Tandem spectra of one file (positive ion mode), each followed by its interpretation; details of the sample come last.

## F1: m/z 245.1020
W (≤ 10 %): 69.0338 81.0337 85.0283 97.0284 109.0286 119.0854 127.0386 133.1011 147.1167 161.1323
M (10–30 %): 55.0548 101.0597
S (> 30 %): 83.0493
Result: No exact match. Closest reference: 2-methyl-3-[(2S,3R,4S,5S,6R)-3,4,5-trihydroxy-6-(hydroxymethyl)oxan-2-yl]oxypyran-4-one, Cc1occc(=O)c1OC1OC(CO)C(O)C(O)C1O ([M+H]+ 289.0918), shifted by -43.9898 (-CO2). Ion C11H17O6+, neutral C11H16O6. The link is tentative. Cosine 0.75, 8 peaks. Retention time: 6.0 min.
Peak assignments: 127.0386: C6H7O3+ loss of C5H10O3 | 109.0286: C6H5O2+ loss of C5H12O4 | 101.0597: C5H9O2+ loss of C6H8O4 | 97.0284: C5H5O2+ loss of C6H12O4 | 85.0283: C4H5O2+ loss of C7H12O4 | 83.0493: C5H7O+ loss of C6H10O5 | 81.0337: C5H5O+ loss of C6H12O5 | 69.0338: C4H5O+ loss of C7H12O5

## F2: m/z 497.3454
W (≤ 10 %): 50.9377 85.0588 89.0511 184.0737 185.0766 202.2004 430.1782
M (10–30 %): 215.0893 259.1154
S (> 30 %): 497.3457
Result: No confident match or formula. Retention time: 6.2 min.

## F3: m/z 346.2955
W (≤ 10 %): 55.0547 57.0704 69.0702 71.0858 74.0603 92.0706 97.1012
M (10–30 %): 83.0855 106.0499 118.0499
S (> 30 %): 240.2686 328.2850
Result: Ion C19H40NO4+, likely [M+H]+ of C19H39NO4; structure open. Retention time: 6.5 min.
Peak assignments: 328.2850: C19H38NO3+ loss of H2O | 240.2686: C16H34N+ loss of C3H6O4 | 118.0499: C4H8NO3+ | 106.0499: C3H8NO3+ | 97.1012: C7H13+ | 92.0706: C3H10NO2+ | 83.0855: C6H11+ | 69.0702: C5H9+ | 57.0704: C4H9+ | 55.0547: C4H7+

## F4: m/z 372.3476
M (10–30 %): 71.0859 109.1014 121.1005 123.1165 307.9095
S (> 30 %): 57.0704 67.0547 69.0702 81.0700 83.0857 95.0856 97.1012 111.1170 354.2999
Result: Composition C22H46NO3+; not identified further. Retention time: 6.7 min.
Peak assignments: 123.1165: C9H15+ | 121.1005: C9H13+ | 111.1170: C8H15+ | 109.1014: C8H13+ | 97.1012: C7H13+ | 95.0856: C7H11+ | 83.0857: C6H11+ | 81.0700: C6H9+ | 71.0859: C5H11+ | 69.0702: C5H9+ | 67.0547: C5H7+ | 57.0704: C4H9+

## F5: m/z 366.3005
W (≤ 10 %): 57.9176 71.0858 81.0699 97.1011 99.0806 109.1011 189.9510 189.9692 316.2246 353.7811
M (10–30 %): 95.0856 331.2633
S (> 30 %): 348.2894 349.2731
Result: Composition C22H40NO3+; not identified further. Retention time: 6.7 min.
Peak assignments: 349.2731: C22H37O3+ loss of NH3 | 348.2894: C22H38NO2+ loss of H2O | 331.2633: C22H35O2+ loss of H2O + NH3 | 109.1011: C8H13+ | 99.0806: C6H11O+ | 97.1011: C7H13+ | 95.0856: C7H11+ | 81.0699: C6H9+ | 71.0858: C5H11+
Structure candidates for C22H36O3 [M+NH4]+, most likely first: Anacardic acid, CCCCCCCCCCCCCCCc1cccc(O)c1C(=O)O 0.30 | 12,15-Epoxy-13,14-dimethyleicosa-10,12,14-trienoic acid, CCCCCc1oc(C=CCCCCCCCCC(=O)O)c(C)c1C 0.03 | other 0.67

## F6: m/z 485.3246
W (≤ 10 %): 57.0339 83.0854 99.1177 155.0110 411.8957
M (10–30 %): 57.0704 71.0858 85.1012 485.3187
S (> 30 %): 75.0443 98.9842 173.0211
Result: [M+H]+ of LPG O-17:0, C23H49O8P. Retention time: 6.7 min.
Peak assignments: 485.3187: C23H50O8P+ precursor | 173.0211: C3H10O6P+ | 155.0110: C3H8O5P+ | 98.9842: H4O4P+ | 85.1012: C6H13+ | 75.0443: C3H7O2+ | 71.0858: C5H11+ | 57.0704: C4H9+ | 57.0339: C3H5O+

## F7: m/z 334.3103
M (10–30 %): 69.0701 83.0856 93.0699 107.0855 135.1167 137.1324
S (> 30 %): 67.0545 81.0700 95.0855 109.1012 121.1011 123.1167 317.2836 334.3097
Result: Composition C22H40NO+; not identified further. Class: Fatty Acyls. Retention time: 7.0 min.
Peak assignments: 334.3097: C22H40NO+ precursor | 317.2836: C22H37O+ loss of NH3 | 137.1324: C10H17+ loss of C12H23NO | 135.1167: C10H15+ loss of C12H25NO | 123.1167: C9H15+ | 121.1011: C9H13+ | 109.1012: C8H13+ | 107.0855: C8H11+ | 95.0855: C7H11+ | 93.0699: C7H9+ | 83.0856: C6H11+ | 81.0700: C6H9+ | 69.0701: C5H9+ | 67.0545: C5H7+

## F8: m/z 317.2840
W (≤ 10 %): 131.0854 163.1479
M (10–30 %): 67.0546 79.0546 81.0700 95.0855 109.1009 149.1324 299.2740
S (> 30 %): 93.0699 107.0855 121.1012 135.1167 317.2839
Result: Composition C22H37O+; not identified further. Retention time: 7.0 min.
Peak assignments: 317.2839: C22H37O+ precursor | 299.2740: C22H35+ loss of H2O | 163.1479: C12H19+ loss of C10H18O | 149.1324: C11H17+ loss of C11H20O | 135.1167: C10H15+ loss of C12H22O | 131.0854: C10H11+ loss of C12H26O | 121.1012: C9H13+ loss of C13H24O | 109.1009: C8H13+ | 107.0855: C8H11+ | 95.0855: C7H11+ | 93.0699: C7H9+ | 81.0700: C6H9+ | 79.0546: C6H7+ | 67.0546: C5H7+

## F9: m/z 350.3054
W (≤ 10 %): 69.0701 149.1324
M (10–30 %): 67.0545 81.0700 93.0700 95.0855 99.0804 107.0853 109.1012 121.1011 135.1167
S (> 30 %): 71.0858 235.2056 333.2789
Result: Composition C22H40NO2+; not identified further. Retention time: 7.2 min.
Peak assignments: 333.2789: C22H37O2+ loss of NH3 | 235.2056: C16H27O+ loss of C6H13NO | 149.1324: C11H17+ | 135.1167: C10H15+ | 121.1011: C9H13+ | 109.1012: C8H13+ | 107.0853: C8H11+ | 99.0804: C6H11O+ | 95.0855: C7H11+ | 93.0700: C7H9+ | 81.0700: C6H9+ | 71.0858: C5H11+ | 69.0701: C5H9+ | 67.0545: C5H7+

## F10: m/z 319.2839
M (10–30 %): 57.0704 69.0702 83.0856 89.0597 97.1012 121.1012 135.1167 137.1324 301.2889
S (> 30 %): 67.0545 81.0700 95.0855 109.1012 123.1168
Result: Ion C18H39O4+, likely [M+H]+ of C18H38O4; structure open. Retention time: 7.2 min.
Peak assignments: 137.1324: C10H17+ loss of C8H22O4 | 135.1167: C10H15+ loss of C8H24O4 | 123.1168: C9H15+ loss of C9H24O4 | 121.1012: C9H13+ loss of C9H26O4 | 109.1012: C8H13+ | 97.1012: C7H13+ | 95.0855: C7H11+ | 83.0856: C6H11+ | 81.0700: C6H9+ | 69.0702: C5H9+ | 67.0545: C5H7+ | 57.0704: C4H9+

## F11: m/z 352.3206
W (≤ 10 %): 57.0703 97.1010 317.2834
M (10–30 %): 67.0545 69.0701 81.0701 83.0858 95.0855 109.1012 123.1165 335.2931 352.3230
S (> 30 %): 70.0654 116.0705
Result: Ion C22H42NO2+, likely [M+H]+ of C22H41NO2; structure open. Retention time: 7.4 min.
Peak assignments: 352.3230: C22H42NO2+ precursor | 317.2834: C22H37O+ loss of H2O + NH3 | 123.1165: C9H15+ | 116.0705: C5H10NO2+ | 109.1012: C8H13+ | 97.1010: C7H13+ | 95.0855: C7H11+ | 83.0858: C6H11+ | 81.0701: C6H9+ | 70.0654: C4H8N+ | 69.0701: C5H9+ | 67.0545: C5H7+ | 57.0703: C4H9+

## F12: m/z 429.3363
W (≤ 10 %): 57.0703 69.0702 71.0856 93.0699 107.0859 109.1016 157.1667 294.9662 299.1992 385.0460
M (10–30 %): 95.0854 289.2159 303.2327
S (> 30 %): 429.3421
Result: Unassigned. Retention time: 7.5 min.

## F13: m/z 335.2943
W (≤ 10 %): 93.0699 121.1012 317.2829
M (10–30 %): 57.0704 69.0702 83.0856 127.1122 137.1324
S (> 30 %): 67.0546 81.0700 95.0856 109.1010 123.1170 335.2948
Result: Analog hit: FA 20:3 | [M+H]+ | delta +28.0313 | +C2H4. So [M+H]+ of C22H38O2. Probably C2H4 more (chain two carbons longer, or two methyls); the site is not known. The link is tentative. Retention time: 7.5 min.
Peak assignments: 335.2948: C22H39O2+ precursor | 137.1324: C10H17+ loss of C12H22O2 | 123.1170: C9H15+ | 121.1012: C9H13+ | 109.1010: C8H13+ | 95.0856: C7H11+ | 93.0699: C7H9+ | 83.0856: C6H11+ | 81.0700: C6H9+ | 69.0702: C5H9+ | 67.0546: C5H7+ | 57.0704: C4H9+

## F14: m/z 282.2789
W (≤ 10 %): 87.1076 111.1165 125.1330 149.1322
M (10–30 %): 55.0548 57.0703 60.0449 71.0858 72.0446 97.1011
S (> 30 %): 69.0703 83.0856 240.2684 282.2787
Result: Composition C18H36NO+; not identified further. Retention time: 7.8 min.
Peak assignments: 282.2787: C18H36NO+ precursor | 240.2684: C16H34N+ loss of C2H2O | 149.1322: C11H17+ loss of C7H19NO | 125.1330: C9H17+ loss of C9H19NO | 111.1165: C8H15+ loss of C10H21NO | 97.1011: C7H13+ loss of C11H23NO | 83.0856: C6H11+ loss of C12H25NO | 72.0446: C3H6NO+ | 71.0858: C5H11+ | 69.0703: C5H9+ | 60.0449: C2H6NO+ | 57.0703: C4H9+ | 55.0548: C4H7+
Structure candidates, most likely first: N-[(E)-hexadec-2-enyl]acetamide, CCCCCCCCCCCCCC=CCNC(C)=O as [M+H]+ 0.44 | N-[(2S,3R)-3-hydroxyhexadecan-2-yl]acetamide, CCCCCCCCCCCCCC(O)C(C)NC(C)=O as [M+H-H2O]+ 0.08 | other 0.48

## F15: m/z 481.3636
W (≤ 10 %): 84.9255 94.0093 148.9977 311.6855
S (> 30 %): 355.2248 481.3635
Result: Unassigned. Retention time: 7.9 min.

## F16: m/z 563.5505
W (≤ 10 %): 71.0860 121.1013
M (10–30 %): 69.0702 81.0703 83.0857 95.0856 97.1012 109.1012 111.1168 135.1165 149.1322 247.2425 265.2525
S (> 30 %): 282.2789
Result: Composition C36H71N2O2+; not identified further. Class: Fatty Acyls. Retention time: 7.9 min.
Peak assignments: 282.2789: C18H36NO+ | 265.2525: C18H33O+ | 247.2425: C18H31+ | 149.1322: C11H17+ | 135.1165: C10H15+ | 121.1013: C9H13+ | 111.1168: C8H15+ | 109.1012: C8H13+ | 97.1012: C7H13+ | 95.0856: C7H11+ | 83.0857: C6H11+ | 81.0703: C6H9+ | 71.0860: C5H11+ | 69.0702: C5H9+

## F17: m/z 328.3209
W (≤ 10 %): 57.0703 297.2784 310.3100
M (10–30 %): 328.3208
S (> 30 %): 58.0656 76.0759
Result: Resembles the [M+H]+ spectrum of Thr-C17:0 (CCCCCCCCCCCCCCCCC(=O)NC(C(=O)O)C(C)O, m/z 372.3108); the precursor differs by -CO2. Formula C20H41NO2, [M+H]+. Likely change: a carboxyl group missing. The formula is firmer than the structure. Retention time: 8.0 min.
Peak assignments: 328.3208: C20H42NO2+ precursor | 310.3100: C20H40NO+ loss of H2O | 76.0759: C3H10NO+ | 58.0656: C3H8N+

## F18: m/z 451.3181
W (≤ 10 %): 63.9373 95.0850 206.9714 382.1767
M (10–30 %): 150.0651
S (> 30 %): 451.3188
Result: Composition C28H44NaO3+; not identified further. Another ion of the same compound would help confirm this. Retention time: 8.1 min.
Peak assignments: 451.3188: C28H44NaO3+ precursor | 95.0850: C7H11+

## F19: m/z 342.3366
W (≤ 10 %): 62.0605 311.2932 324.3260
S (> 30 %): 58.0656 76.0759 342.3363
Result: Ion C21H44NO2+, likely [M+H]+ of C21H43NO2; structure open. Class: Fatty Acyls. Retention time: 8.3 min.
Peak assignments: 342.3363: C21H44NO2+ precursor | 76.0759: C3H10NO+ | 58.0656: C3H8N+
Structure candidates for C21H43NO2 [M+H]+, most likely first: N-(2-hydroxypropyl)octadecanamide, CCCCCCCCCCCCCCCCCC(=O)NCC(C)O 0.48 | other 0.52

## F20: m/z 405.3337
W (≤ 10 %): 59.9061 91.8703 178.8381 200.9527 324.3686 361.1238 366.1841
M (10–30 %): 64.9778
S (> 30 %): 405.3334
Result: Not annotated. Retention time: 8.6 min.

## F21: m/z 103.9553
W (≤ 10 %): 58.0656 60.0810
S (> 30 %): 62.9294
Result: No annotation. Retention time: 9.1 min.

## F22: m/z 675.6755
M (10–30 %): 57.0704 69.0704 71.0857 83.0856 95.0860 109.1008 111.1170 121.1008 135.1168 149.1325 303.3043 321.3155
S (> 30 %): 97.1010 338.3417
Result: Composition C44H87N2O2+; not identified further. Class: Fatty Acyls. Retention time: 9.2 min.
Peak assignments: 338.3417: C22H44NO+ | 321.3155: C22H41O+ | 303.3043: C22H39+ | 149.1325: C11H17+ | 135.1168: C10H15+ | 121.1008: C9H13+ | 111.1170: C8H15+ | 109.1008: C8H13+ | 97.1010: C7H13+ | 95.0860: C7H11+ | 83.0856: C6H11+ | 71.0857: C5H11+ | 69.0704: C5H9+ | 57.0704: C4H9+

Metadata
Source given for the study: environmental samples
Mass spectrometer: Q Exactive
Sample metadata: method: C18 reversed-phase, positive mode, Q Exactive DDA
Data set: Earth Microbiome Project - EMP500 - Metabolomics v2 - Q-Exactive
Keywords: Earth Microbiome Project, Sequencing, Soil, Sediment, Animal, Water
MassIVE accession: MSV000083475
